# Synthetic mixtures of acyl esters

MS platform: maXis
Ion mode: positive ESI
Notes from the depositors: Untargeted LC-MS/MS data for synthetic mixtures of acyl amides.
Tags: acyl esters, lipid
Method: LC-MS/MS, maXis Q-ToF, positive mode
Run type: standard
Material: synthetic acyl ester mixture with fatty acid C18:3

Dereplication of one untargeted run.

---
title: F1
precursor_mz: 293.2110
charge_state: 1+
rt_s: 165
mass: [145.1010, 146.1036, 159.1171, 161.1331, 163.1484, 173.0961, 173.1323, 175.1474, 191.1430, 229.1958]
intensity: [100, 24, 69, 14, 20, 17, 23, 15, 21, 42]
Composition C18H29O3+; not identified further.
Fragment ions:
145.1010: C11H13+
159.1171: C12H15+
161.1331: C12H17+
163.1484: C12H19+
173.1323: C13H17+
175.1474: C13H19+
191.1430: C13H19O+

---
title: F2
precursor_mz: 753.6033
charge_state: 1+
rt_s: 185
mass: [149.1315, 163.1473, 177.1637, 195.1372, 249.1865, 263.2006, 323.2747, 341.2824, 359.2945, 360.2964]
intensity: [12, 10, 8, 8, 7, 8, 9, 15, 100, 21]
Composition C48H81O6+; not identified further. Class: Steroids and steroid derivatives.
Fragment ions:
149.1315: C11H17+
163.1473: C12H19+
177.1637: C13H21+
195.1372: C12H19O2+
263.2006: C17H27O2+
341.2824: C24H37O+
359.2945: C24H39O2+

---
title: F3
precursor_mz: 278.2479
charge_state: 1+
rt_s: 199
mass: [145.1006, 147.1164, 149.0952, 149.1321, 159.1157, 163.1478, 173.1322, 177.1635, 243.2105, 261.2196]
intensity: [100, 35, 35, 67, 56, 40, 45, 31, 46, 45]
Composition C18H32NO+; not identified further.
Fragment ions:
145.1006: C11H13+
147.1164: C11H15+
149.0952: C10H13O+
149.1321: C11H17+
163.1478: C12H19+
177.1635: C13H21+
243.2105: C18H27+ (loss of H2O + NH3)
261.2196: C18H29O+ (loss of NH3)
